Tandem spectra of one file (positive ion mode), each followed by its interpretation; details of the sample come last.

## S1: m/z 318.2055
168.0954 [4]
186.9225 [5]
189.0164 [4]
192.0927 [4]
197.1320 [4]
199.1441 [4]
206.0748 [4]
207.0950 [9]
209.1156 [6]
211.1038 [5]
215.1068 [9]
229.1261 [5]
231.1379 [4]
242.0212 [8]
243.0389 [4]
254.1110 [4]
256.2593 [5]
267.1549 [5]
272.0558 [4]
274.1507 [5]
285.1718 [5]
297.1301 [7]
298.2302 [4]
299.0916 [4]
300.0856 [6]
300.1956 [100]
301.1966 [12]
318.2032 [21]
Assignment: Ion formula C19H28NO3+; adduct and structure open. Retention time: 3.5 min.
Annotated peaks: m/z 215.1068 C14H15O2+ | m/z 300.1956 C19H26NO2+ loss of H2O | m/z 318.2032 C19H28NO3+ (precursor)

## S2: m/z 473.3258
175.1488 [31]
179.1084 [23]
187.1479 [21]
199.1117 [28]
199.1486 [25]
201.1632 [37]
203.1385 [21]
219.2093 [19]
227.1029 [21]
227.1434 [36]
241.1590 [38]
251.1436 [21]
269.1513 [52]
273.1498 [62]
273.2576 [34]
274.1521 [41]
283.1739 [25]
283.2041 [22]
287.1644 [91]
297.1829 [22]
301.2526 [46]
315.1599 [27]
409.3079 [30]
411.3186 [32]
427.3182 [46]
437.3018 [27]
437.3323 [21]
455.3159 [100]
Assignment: Ion formula C29H45O5+; adduct and structure open. Retention time: 5.9 min.
Annotated peaks: m/z 175.1488 C13H19+ | m/z 187.1479 C14H19+ | m/z 199.1117 C14H15O+ | m/z 199.1486 C15H19+ | m/z 201.1632 C15H21+ | m/z 227.1434 C16H19O+ | m/z 241.1590 C17H21O+ | m/z 251.1436 C18H19O+ | m/z 273.2576 C20H33+ | m/z 283.2041 C20H27O+ | m/z 287.1644 C18H23O3+ | m/z 301.2526 C21H33O+ | m/z 315.1599 C19H23O4+ | m/z 409.3079 C28H41O2+ loss of CH2O2 + H2O | m/z 427.3182 C28H43O3+ loss of CH2O2 | m/z 455.3159 C29H43O4+ loss of H2O

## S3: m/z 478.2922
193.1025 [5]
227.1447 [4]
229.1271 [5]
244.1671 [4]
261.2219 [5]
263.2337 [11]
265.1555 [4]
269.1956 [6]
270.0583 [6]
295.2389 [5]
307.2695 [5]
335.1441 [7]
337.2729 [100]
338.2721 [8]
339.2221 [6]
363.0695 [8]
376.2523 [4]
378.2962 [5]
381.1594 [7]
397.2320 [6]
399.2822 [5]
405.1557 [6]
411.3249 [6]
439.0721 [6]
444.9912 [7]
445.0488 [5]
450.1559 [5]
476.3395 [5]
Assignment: Fragments are those of a lysophosphatidylethanolamine. Mass fits LPE 18:2, C23H44NO7P, as [M+H]+. Retention time: 6.2 min.
Annotated peaks: m/z 261.2219 C18H29O+ | m/z 265.1555 C12H26O4P+ | m/z 295.2389 C15H36O3P+ | m/z 337.2729 C21H37O3+

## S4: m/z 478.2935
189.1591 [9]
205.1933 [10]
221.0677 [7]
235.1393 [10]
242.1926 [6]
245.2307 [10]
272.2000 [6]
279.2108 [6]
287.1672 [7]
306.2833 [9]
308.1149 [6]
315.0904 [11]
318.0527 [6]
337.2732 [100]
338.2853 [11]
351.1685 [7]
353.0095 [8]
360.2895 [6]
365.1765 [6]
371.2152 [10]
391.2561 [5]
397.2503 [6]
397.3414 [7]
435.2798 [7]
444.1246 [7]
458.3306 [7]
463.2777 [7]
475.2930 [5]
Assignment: Fragments are those of a lysophosphatidylethanolamine. Mass fits LPE 18:2, C23H44NO7P, as [M+H]+. Retention time: 6.2 min.
Annotated peaks: m/z 279.2108 C21H27+ | m/z 337.2732 C21H37O3+ | m/z 397.2503 C22H38O4P+ loss of CH7NO3

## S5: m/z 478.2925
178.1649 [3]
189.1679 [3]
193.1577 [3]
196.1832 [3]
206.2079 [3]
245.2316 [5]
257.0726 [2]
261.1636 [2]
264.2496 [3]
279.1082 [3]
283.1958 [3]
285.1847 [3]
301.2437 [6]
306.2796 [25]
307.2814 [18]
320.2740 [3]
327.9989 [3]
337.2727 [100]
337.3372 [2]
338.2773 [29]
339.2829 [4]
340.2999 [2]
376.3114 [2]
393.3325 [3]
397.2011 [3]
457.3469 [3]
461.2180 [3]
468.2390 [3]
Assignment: Level 3: LPE 18:2 | C23H44NO7P | [M+H]+. Double-bond position and branching are not determined. Retention time: 6.3 min.
Annotated peaks: m/z 306.2796 C20H36NO+ | m/z 337.2727 C21H37O3+

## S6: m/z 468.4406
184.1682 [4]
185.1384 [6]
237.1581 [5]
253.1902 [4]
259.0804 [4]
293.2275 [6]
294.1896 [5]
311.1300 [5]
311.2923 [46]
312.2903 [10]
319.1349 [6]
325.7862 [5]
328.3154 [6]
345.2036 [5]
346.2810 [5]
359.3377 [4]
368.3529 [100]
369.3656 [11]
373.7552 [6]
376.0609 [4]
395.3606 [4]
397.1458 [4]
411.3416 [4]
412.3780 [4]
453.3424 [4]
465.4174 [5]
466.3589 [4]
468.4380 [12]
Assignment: Ion formula C29H58NO3+; adduct and structure open. Retention time: 8.1 min.
Annotated peaks: m/z 312.2903 C19H38NO2+ | m/z 368.3529 C23H46NO2+ | m/z 468.4380 C29H58NO3+ (precursor)

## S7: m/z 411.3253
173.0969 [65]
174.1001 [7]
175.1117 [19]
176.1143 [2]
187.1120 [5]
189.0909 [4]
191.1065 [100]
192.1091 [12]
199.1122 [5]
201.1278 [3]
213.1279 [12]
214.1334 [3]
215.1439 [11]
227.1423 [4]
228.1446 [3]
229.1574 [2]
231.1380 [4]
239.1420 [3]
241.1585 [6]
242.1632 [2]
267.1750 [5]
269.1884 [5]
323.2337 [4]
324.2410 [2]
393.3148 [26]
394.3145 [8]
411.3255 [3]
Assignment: Likely formula C28H42O2 ([M+H]+, ion C28H43O2+). Likely class: Steroids and steroid derivatives. Retention time: 8.5 min.
Structure candidates, most likely first: C=C(CCC(C)C1CCC2C3=C(CCC21C)C1(C)CCC(O)CC1=CC3=O)C(C)C as [M+H]+ (in silico) 18% | Ergosterol peroxide, CC(C)C(C)C=CC(C)C1CCC2C1(C)CCC1C23C=CC2(CC(O)CCC12C)OO3 as [M+H-H2O]+ 13% | none of these 69%
Annotated peaks: m/z 173.0969 C12H13O+ | m/z 175.1117 C12H15O+ | m/z 187.1120 C13H15O+ | m/z 189.0909 C12H13O2+ | m/z 191.1065 C12H15O2+ | m/z 199.1122 C14H15O+ | m/z 213.1279 C15H17O+ | m/z 215.1439 C15H19O+ | m/z 227.1423 C16H19O+ | m/z 241.1585 C17H21O+ | m/z 267.1750 C19H23O+ | m/z 393.3148 C28H41O+ loss of H2O | m/z 411.3255 C28H43O2+ (precursor)

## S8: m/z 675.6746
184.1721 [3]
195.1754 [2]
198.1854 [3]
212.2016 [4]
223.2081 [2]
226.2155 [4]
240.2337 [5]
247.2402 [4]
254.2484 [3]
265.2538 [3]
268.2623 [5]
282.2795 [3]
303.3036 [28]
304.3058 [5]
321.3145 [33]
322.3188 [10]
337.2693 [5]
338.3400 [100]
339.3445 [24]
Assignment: Ion formula C44H87N2O2+; adduct and structure open. Likely class: Fatty Acyls. Retention time: 9.3 min.
Annotated peaks: m/z 212.2016 C13H26NO+ | m/z 226.2155 C14H28NO+ | m/z 268.2623 C17H34NO+ | m/z 303.3036 C22H39+ | m/z 321.3145 C22H41O+ | m/z 338.3400 C22H44NO+

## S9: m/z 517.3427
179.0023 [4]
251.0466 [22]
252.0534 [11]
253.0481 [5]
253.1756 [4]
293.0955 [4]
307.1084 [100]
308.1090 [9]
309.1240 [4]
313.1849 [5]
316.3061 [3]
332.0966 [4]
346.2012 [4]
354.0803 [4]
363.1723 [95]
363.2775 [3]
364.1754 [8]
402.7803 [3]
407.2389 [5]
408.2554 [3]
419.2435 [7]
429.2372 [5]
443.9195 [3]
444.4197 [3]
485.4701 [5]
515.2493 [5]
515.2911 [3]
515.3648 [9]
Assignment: Likely formula C31H49O4P ([M+H]+, ion C31H50O4P+). Likely class: Organic phosphoric acids and derivatives. Retention time: 9.8 min.
Structure candidates for C31H49O4P [M+H]+, most likely first: CC(C)OP(=O)(Oc1ccc(C(C)(C)C)cc1C(C)(C)C)Oc1ccc(C(C)(C)C)cc1C(C)(C)C (in silico) 14% | CCCOP(=O)(Oc1ccc(C(C)(C)C)cc1C(C)(C)C)Oc1ccc(C(C)(C)C)cc1C(C)(C)C (in silico) 6% | none of these 80%
Annotated peaks: m/z 251.0466 C12H12O4P+ | m/z 252.0534 C12H13O4P+• | m/z 307.1084 C16H20O4P+ | m/z 309.1240 C16H22O4P+ | m/z 363.1723 C20H28O4P+

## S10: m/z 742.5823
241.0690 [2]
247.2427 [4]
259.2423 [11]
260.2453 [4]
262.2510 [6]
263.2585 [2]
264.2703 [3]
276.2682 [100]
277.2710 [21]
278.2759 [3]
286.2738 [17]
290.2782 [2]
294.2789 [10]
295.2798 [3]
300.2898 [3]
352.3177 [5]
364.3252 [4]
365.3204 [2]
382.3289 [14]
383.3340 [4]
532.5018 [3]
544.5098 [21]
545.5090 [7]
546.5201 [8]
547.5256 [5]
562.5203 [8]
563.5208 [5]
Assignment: Lipid HexCer 36:2;O3 (C42H79NO9, [M+H]+); chains and positions are not fixed. Retention time: 10.0 min.
Annotated peaks: m/z 259.2423 C19H31+ | m/z 276.2682 C19H34N+ | m/z 286.2738 C17H36NO2+ | m/z 294.2789 C19H36NO+ | m/z 544.5098 C36H66NO2+ | m/z 545.5090 C40H65+ | m/z 547.5256 C40H67+ | m/z 562.5203 C36H68NO3+ | m/z 563.5208 C40H67O+

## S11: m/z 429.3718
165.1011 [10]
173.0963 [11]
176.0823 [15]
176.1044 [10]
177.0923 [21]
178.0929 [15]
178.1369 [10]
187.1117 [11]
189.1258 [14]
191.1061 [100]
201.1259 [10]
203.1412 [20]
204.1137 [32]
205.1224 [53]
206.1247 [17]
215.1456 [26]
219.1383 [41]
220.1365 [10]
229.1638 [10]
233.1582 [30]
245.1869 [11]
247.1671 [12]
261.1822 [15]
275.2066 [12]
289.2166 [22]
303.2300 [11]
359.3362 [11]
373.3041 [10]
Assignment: Ion formula C29H49O2+; adduct and structure open. Retention time: 10.1 min.
Annotated peaks: m/z 173.0963 C12H13O+ | m/z 176.0823 C11H12O2+• | m/z 187.1117 C13H15O+ | m/z 191.1061 C12H15O2+ | m/z 204.1137 C13H16O2+• | m/z 205.1224 C13H17O2+ | m/z 219.1383 C14H19O2+ | m/z 289.2166 C19H29O2+

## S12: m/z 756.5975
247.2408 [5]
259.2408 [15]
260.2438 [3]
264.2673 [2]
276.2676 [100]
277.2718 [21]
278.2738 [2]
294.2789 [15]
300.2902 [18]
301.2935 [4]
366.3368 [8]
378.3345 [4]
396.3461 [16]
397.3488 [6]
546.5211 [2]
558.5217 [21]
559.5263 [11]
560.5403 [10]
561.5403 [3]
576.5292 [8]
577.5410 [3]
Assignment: Likely formula C43H81NO9 ([M+H]+, ion C43H82NO9+). Likely class: Sphingolipids. Retention time: 10.2 min.
Annotated peaks: m/z 247.2408 C18H31+ | m/z 259.2408 C19H31+ | m/z 276.2676 C19H34N+ | m/z 294.2789 C19H36NO+ | m/z 300.2902 C18H38NO2+ | m/z 366.3368 C23H44NO2+ | m/z 396.3461 C24H46NO3+ | m/z 560.5403 C37H70NO2+

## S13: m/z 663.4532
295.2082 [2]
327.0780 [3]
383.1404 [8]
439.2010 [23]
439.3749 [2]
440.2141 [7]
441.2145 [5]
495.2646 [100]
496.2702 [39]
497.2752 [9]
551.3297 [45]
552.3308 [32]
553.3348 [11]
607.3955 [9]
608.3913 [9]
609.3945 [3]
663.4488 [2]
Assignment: Neutral formula C42H63O4P ([M+H]+); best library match Tris(2,4-di-tert-butylphenyl)phosphate, SMILES C(C)(C)(C)c1ccc(OP(=O)(Oc2ccc(C(C)(C)C)cc2C(C)(C)C)Oc2ccc(C(C)(C)C)cc2C(C)(C)C)c(C(C)(C)C)c1. (Organic phosphoric acids and derivatives). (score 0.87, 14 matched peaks). Retention time: 11.3 min.
Annotated peaks: m/z 327.0780 C18H16O4P+ | m/z 383.1404 C22H24O4P+ | m/z 439.2010 C26H32O4P+ | m/z 495.2646 C30H40O4P+ | m/z 551.3297 C34H48O4P+ | m/z 663.4488 C42H64O4P+ (precursor)

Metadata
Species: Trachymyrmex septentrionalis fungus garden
Instrument: maXis
Material: fungus garden
Extract: dichloromethane/methanol
Method: C18 reversed phase, ESI, maXis Q-TOF
Dataset: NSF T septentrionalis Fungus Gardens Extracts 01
